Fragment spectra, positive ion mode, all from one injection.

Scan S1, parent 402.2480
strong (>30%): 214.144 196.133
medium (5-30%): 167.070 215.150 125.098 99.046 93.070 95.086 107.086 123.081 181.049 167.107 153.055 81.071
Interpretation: Likely formula C20H35NO7 ([M+H]+, ion C20H36NO7+). Estimated probability 0.87. It comes off at 3.7 min.
Possible structures for C20H35NO7 [M+H]+ (probability): O=C(O)CCCCCCCC(=O)NCCOC(=O)CCCCCCCC(=O)O (in silico) 0.14; something else 0.86

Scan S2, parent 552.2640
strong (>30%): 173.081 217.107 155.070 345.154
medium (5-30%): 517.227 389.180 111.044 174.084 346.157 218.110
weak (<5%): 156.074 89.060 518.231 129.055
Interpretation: Likely formula C24H38O13 ([M+NH4]+, ion C24H42NO13+). Estimated probability 0.98. It comes off at 3.7 min.
Possible structures for C24H38O13 [M+NH4]+ (probability): O=C(O)CCCCC(=O)OCCOC(=O)CCCCC(=O)OCCOC(=O)CCCCC(=O)OCCO (in silico) 0.08; O=C(O)CCCCC(=O)OCCOCCOC(=O)CCCCC(=O)OCCOC(=O)CCCCC(=O)O (in silico) 0.03; something else 0.89

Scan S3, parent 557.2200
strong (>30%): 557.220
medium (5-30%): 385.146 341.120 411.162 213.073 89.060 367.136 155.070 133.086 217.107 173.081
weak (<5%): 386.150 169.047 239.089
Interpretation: Likely formula C24H38O13 ([M+Na]+, ion C24H38NaO13+). Estimated probability 0.95. It comes off at 3.7 min.
Possible structures for C24H38O13 [M+Na]+ (probability): O=C(O)CCCCC(=O)OCCOC(=O)CCCCC(=O)OCCOC(=O)CCCCC(=O)OCCO (in silico) 0.14; something else 0.86

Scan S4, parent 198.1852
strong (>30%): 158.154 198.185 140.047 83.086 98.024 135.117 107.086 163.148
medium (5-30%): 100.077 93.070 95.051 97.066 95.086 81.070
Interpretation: Ion formula C12H24NO+; adduct and structure open. Estimated probability 0.99. It comes off at 3.8 min.

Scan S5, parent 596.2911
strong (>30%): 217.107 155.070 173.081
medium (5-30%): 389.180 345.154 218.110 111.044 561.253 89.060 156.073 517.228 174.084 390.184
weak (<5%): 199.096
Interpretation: Likely formula C26H42O14 ([M+NH4]+, ion C26H46NO14+). Estimated probability 0.90. It comes off at 3.8 min.
Possible structures for C26H42O14 [M+NH4]+ (probability): O=C(O)CCCCC(=O)OCCOCCOC(=O)CCCCC(=O)OCCOCCOC(=O)CCCCC(=O)O (in silico) 0.19; something else 0.81

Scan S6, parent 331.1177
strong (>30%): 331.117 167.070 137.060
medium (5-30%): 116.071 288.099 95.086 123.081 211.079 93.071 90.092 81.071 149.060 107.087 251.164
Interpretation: Ion formula C18H19O6+; adduct and structure open. Estimated probability 0.97. It comes off at 3.8 min.

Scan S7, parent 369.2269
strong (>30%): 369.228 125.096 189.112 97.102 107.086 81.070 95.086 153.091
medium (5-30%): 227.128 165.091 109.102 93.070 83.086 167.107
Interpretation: Ion formula C20H33O6+; adduct and structure open. Estimated probability 1.00. It comes off at 3.8 min.

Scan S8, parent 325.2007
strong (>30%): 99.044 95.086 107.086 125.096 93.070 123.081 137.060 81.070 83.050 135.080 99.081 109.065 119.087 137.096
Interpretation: Likely formula C18H28O5 ([M+H]+, ion C18H29O5+). Estimated probability 0.88. It comes off at 3.9 min.
Possible structures for C18H28O5 [M+H]+ (probability): Hymeglusin, CC(=CC(=O)O)C=C(C)CC(C)CCCCC1OC(=O)C1CO 0.09; CC12CC3OCCCC3OC1CC1OC3CCCOC3CC1O2 0.05; something else 0.86

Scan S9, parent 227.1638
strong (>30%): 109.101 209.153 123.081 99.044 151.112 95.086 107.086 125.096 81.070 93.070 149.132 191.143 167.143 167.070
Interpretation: Likely formula C13H22O3 ([M+H]+, ion C13H23O3+). Estimated probability 0.87. It comes off at 3.9 min.
Possible structures for C13H22O3 [M+H]+ (probability): 6,6-dimethyl-2,5,10-undecanetrione, CC(=O)CCCC(C)(C)C(=O)CCC(C)=O 0.19; something else 0.81

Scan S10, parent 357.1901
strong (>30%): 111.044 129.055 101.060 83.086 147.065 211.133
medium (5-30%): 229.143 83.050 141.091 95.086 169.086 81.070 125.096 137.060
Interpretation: Ion formula C18H29O7+; adduct and structure open. Estimated probability 0.94. It comes off at 3.9 min.

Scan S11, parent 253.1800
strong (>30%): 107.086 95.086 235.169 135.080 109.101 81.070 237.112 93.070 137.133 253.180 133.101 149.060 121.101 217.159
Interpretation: Likely formula C15H24O3 ([M+H]+, ion C15H25O3+). Estimated probability 0.94. It comes off at 3.9 min.

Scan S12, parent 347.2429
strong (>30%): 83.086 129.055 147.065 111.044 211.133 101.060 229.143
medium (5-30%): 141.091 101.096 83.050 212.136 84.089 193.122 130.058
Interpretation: Likely formula C18H34O6 ([M+H]+, ion C18H35O6+). Estimated probability 0.98. It comes off at 4.0 min.
Possible structures for C18H34O6 [M+H]+ (probability): bis(6-hydroxyhexyl) hexanedioate, O=C(CCCCC(=O)OCCCCCCO)OCCCCCCO 0.21; something else 0.79

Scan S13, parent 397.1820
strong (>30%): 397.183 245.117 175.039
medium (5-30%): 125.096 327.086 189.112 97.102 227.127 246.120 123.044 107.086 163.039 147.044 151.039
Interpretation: Likely formula C18H30O8 ([M+Na]+, ion C18H30NaO8+). This ion alone may not settle the call. Estimated probability 0.91. It comes off at 4.0 min.

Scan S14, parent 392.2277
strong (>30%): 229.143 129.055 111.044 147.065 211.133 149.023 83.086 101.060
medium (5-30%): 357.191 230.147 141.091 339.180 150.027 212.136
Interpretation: Likely formula C18H30O8 ([M+NH4]+, ion C18H34NO8+). Estimated probability 1.00. It comes off at 4.0 min.
Possible structures for C18H30O8 [M+NH4]+ (probability): 6-[6-(5-carboxypentanoyloxy)hexoxy]-6-oxohexanoic acid, O=C(O)CCCCC(=O)OCCCCCCOC(=O)CCCCC(=O)O 0.16; 6-[4-(5-carboxypentanoyloxy)hexoxy]-6-oxohexanoic acid, CCC(CCCOC(=O)CCCCC(=O)O)OC(=O)CCCCC(=O)O 0.04; CC(CCCOC(=O)CCCCC(=O)O)COC(=O)CCCCC(=O)O 0.04; 6-[5-(5-carboxypentanoyloxy)hexoxy]-6-oxohexanoic acid, CC(CCCCOC(=O)CCCCC(=O)O)OC(=O)CCCCC(=O)O 0.04; CC(CCOC(=O)CCCCC(=O)O)CCOC(=O)CCCCC(=O)O 0.03; something else 0.69

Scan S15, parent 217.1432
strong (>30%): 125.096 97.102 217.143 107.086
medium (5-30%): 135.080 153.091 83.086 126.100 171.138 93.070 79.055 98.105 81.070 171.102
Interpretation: Ion formula C11H21O4+; adduct and structure open. Possibly formed in the source. Estimated probability 1.00. It comes off at 4.0 min.

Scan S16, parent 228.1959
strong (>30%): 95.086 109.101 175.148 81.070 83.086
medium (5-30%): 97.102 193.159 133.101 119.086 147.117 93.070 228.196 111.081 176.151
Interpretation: Ion formula C13H26NO2+; adduct and structure open. Estimated probability 1.00. It comes off at 4.1 min.

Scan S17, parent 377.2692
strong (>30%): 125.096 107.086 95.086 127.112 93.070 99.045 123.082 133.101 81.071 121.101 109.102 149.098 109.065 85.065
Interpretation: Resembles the [M+H]+ spectrum of 6-Oxocativic acid (CC1=CC(=O)C2C(C)(C)CCCC2(C)C1CCC(C)CC(=O)O, m/z 321.2424); the precursor differs by +C3H4O. Likely C23H36O4, observed as [M+H]+. Treat the relationship as a lead only. It comes off at 4.1 min.

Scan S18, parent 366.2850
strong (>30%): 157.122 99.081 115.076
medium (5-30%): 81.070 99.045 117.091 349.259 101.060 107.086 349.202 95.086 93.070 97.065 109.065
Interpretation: Likely formula C18H36O6 ([M+NH4]+, ion C18H40NO6+). Estimated probability 0.90. It comes off at 4.2 min.
Possible structures for C18H36O6 [M+NH4]+ (probability): CC1COC(C)COC(C)COC(C)COC(C)COC(C)CO1 0.07; 1,5,9,13,17,21-hexaoxacyclotetracosane, C1COCCCOCCCOCCCOCCCOCCCOC1 0.04; C=CCOCC(C)OCC(C)OCC(C)OCC(C)OCC(C)O 0.04; something else 0.85

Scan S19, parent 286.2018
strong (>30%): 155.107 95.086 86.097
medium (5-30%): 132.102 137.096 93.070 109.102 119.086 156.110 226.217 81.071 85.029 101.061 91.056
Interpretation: Ion formula C15H28NO4+; adduct and structure open. Estimated probability 1.00. It comes off at 4.2 min.

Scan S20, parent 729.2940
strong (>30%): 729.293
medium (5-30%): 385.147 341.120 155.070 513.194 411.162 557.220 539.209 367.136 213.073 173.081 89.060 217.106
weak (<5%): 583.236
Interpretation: Likely formula C32H50O17 ([M+Na]+, ion C32H50NaO17+). Likely class: Carboxylic acids and derivatives. Estimated probability 0.93. It comes off at 4.3 min.

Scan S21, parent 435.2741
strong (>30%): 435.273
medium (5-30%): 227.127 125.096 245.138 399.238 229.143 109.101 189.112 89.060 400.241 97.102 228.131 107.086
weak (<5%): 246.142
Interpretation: Formula only (level 4): ion C25H39O6+; adduct uncertain. It comes off at 4.3 min.

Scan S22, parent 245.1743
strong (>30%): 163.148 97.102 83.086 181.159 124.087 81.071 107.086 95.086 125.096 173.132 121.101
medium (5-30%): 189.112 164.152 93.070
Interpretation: Tentative: Brassylic acid (C13H24O4, [M+H]+), O=C(O)CCCCCCCCCCCC(=O)O, or a close isomer. In shorthand, FA 13:1;O2. The spectrum does not place double bonds or branches. It comes off at 4.3 min.

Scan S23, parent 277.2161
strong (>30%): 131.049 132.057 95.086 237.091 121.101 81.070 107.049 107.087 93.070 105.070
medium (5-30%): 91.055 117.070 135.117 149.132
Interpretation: Ion formula C18H29O2+; adduct and structure open. Estimated probability 1.00. It comes off at 4.3 min.

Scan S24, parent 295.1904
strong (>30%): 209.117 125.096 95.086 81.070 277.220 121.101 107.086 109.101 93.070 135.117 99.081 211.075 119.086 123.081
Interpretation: Level 3: related to the [M+H]+ ion of Walleminone, C=C1CC(O)C(O)C(C)C(=O)CC2C1CC2(C)C, with +C2H2O (+42.0106 Da). Likely C17H26O4, observed as [M+H]+. The link is tentative. It comes off at 4.4 min.

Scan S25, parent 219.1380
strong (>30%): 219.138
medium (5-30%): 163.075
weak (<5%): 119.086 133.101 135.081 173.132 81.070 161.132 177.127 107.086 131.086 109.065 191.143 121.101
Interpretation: Ion formula C14H19O2+; adduct and structure open. Estimated probability 0.99. It comes off at 4.4 min.

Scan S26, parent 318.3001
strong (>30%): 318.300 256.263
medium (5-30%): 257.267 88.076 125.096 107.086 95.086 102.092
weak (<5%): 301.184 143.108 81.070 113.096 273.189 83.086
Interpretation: Ion formula C18H40NO3+; adduct and structure open. Estimated probability 0.97. It comes off at 4.4 min.

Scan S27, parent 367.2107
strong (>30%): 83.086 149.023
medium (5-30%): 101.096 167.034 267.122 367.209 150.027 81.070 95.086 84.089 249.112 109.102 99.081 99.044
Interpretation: Ion formula C20H31O6+; adduct and structure open. Estimated probability 0.93. It comes off at 4.4 min.

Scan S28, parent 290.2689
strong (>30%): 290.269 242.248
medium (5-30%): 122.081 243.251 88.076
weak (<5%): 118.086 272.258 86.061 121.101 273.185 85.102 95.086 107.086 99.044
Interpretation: Likely formula C16H35NO3 ([M+H]+, ion C16H36NO3+). Estimated probability 0.80. It comes off at 4.5 min.
Possible structures for C16H35NO3 [M+H]+ (probability): N,N-bis(2-hydroxyethyl)dodecan-1-amine oxide, CCCCCCCCCCCC[N+]([O-])(CCO)CCO 0.46; something else 0.54

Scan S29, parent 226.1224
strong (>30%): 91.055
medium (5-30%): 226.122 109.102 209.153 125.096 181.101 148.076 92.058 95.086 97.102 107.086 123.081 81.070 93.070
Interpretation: Ion formula C15H16NO+; adduct and structure open. Estimated probability 1.00. It comes off at 4.5 min.

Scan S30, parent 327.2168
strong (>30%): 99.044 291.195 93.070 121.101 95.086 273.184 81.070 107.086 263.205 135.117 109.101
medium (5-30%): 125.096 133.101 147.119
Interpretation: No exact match. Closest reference: FA 18:2;O3 ([M+H-H2O]+ 311.2217), shifted by +15.9949 (+O). Ion formula C18H31O5+. The scaffold is a hypothesis. It comes off at 4.5 min.

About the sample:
Mass spectrometer: Q Exactive
Study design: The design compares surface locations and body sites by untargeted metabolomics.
Run type: blank
Title: MS Human habitat Group 3
